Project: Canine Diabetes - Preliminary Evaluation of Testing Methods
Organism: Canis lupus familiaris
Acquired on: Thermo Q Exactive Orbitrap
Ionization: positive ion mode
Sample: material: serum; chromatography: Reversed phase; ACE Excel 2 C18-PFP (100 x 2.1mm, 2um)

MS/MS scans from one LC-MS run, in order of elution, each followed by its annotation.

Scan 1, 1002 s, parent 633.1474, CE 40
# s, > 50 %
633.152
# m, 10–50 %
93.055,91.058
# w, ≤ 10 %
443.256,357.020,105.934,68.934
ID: No confident match or formula.

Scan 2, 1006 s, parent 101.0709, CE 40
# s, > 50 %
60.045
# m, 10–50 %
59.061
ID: The ion is C4H9N2O+.
Annotated peaks: 59.061: C2H7N2+ (loss of C2H2O); 60.045: C2H6NO+ (loss of C2H3N)

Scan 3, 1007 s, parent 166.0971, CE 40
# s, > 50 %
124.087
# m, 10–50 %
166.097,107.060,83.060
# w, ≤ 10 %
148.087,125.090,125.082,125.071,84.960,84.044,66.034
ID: Ion C8H12N3O+, likely [M+H]+ of C8H11N3O; structure open.
Annotated peaks: 66.034: C4H4N+; 83.060: C4H7N2+ (loss of C4H5NO); 84.044: C4H6NO+ (loss of C4H6N2); 107.060: C6H7N2+ (loss of C2H5NO); 124.087: C6H10N3+ (loss of C2H2O); 125.071: C6H9N2O+ (loss of C2H3N); 148.087: C8H10N3+ (loss of H2O); 166.097: C8H12N3O+ precursor

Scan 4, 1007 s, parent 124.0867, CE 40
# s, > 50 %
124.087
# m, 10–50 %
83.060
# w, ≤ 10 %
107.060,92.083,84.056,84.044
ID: The ion is C6H10N3+.
Annotated peaks: 83.060: C4H7N2+ (loss of C2H3N); 84.056: C3H6N3+ (loss of C3H4); 107.060: C6H7N2+ (loss of NH3); 124.087: C6H10N3+ precursor

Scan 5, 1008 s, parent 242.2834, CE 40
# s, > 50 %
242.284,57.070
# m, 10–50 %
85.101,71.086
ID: The ion is C16H36N+. Likely class: Organonitrogen compounds.
Annotated peaks: 57.070: C4H9+; 71.086: C5H11+; 85.101: C6H13+; 242.284: C16H36N+ precursor

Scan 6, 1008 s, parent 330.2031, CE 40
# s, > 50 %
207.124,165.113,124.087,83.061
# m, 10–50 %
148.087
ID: The ion is C16H24N7O+. Another ion of the same compound would help confirm this.
Annotated peaks: 83.061: C4H7N2+; 124.087: C6H10N3+; 148.087: C8H10N3+; 165.113: C8H13N4+; 207.124: C10H15N4O+

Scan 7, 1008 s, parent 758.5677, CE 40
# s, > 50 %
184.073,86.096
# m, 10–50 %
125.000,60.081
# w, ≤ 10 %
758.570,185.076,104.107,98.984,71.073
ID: Level 3: PC 34:2 | C42H80NO8P | [M+H]+.
Annotated peaks: 60.081: C3H10N+; 86.096: C5H12N+; 98.984: H4O4P+; 125.000: C2H6O4P+; 184.073: C5H15NO4P+; 758.570: C42H81NO8P+ precursor

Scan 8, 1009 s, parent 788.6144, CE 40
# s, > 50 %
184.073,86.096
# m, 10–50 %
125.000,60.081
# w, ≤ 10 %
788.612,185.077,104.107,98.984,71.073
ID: Fragments are those of a phosphatidylcholine. Mass fits PC 36:1, C44H86NO8P, as [M+H]+.
Annotated peaks: 60.081: C3H10N+; 86.096: C5H12N+; 98.984: H4O4P+; 125.000: C2H6O4P+; 184.073: C5H15NO4P+; 788.612: C44H87NO8P+ precursor

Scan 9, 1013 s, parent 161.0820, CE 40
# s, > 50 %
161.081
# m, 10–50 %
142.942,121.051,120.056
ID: The ion is C8H9N4+.
Annotated peaks: 120.056: C6H6N3+ (loss of C2H3N); 121.051: C5H5N4+ (loss of C3H4); 161.081: C8H9N4+ precursor

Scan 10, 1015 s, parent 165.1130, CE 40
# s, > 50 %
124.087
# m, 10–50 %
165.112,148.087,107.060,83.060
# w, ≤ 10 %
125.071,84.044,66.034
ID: The ion is C8H13N4+.
Annotated peaks: 66.034: C4H4N+ (loss of C4H9N3); 83.060: C4H7N2+ (loss of C4H6N2); 107.060: C6H7N2+ (loss of C2H6N2); 124.087: C6H10N3+ (loss of C2H3N); 148.087: C8H10N3+ (loss of NH3); 165.112: C8H13N4+ precursor

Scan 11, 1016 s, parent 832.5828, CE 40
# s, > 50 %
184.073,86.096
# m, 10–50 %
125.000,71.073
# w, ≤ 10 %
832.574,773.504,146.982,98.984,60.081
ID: The ion is C46H84NNaO8P+. Likely class: Glycerophospholipids. Another ion of the same compound would help confirm this.
Annotated peaks: 60.081: C3H10N+; 86.096: C5H12N+; 832.574: C46H84NNaO8P+ precursor

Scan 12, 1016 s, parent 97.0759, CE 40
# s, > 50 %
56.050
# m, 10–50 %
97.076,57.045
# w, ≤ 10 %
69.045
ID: The ion is C5H9N2+. Likely class: Azoles.
Annotated peaks: 56.050: C3H6N+ (loss of C2H3N); 57.045: C2H5N2+ (loss of C3H4); 97.076: C5H9N2+ precursor

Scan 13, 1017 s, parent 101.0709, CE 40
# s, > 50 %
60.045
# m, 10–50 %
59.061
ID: The ion is C4H9N2O+.
Annotated peaks: 59.061: C2H7N2+ (loss of C2H2O); 60.045: C2H6NO+ (loss of C2H3N)

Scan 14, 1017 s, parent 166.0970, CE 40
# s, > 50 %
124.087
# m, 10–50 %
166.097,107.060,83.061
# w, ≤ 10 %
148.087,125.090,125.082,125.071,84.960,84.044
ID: Ion C8H12N3O+, likely [M+H]+ of C8H11N3O; structure open.
Annotated peaks: 83.061: C4H7N2+ (loss of C4H5NO); 84.044: C4H6NO+ (loss of C4H6N2); 107.060: C6H7N2+ (loss of C2H5NO); 124.087: C6H10N3+ (loss of C2H2O); 125.071: C6H9N2O+ (loss of C2H3N); 148.087: C8H10N3+ (loss of H2O); 166.097: C8H12N3O+ precursor

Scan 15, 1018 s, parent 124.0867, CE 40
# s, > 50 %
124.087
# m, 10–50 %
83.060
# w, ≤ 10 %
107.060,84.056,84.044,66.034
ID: The ion is C6H10N3+.
Annotated peaks: 66.034: C4H4N+ (loss of C2H6N2); 83.060: C4H7N2+ (loss of C2H3N); 107.060: C6H7N2+ (loss of NH3); 124.087: C6H10N3+ precursor

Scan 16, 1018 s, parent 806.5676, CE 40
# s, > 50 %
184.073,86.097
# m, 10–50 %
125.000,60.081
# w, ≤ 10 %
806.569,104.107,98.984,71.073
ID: Level 3: PC 38:6 | C46H80NO8P | [M+H]+.
Annotated peaks: 60.081: C3H10N+; 86.097: C5H12N+; 98.984: H4O4P+; 125.000: C2H6O4P+; 184.073: C5H15NO4P+; 806.569: C46H81NO8P+ precursor

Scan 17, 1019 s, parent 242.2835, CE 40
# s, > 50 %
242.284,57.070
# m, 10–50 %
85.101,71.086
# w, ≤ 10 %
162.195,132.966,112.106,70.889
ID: The ion is C16H36N+. Likely class: Organonitrogen compounds.
Annotated peaks: 57.070: C4H9+; 71.086: C5H11+; 85.101: C6H13+; 242.284: C16H36N+ precursor

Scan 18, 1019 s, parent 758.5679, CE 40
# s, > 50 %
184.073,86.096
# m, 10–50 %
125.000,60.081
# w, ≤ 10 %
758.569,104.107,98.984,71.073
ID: PC 34:2, C42H80NO8P, [M+H]+; phosphatidylcholine by its class-specific fragments.
Annotated peaks: 60.081: C3H10N+; 86.096: C5H12N+; 98.984: H4O4P+; 125.000: C2H6O4P+; 184.073: C5H15NO4P+; 758.569: C42H81NO8P+ precursor
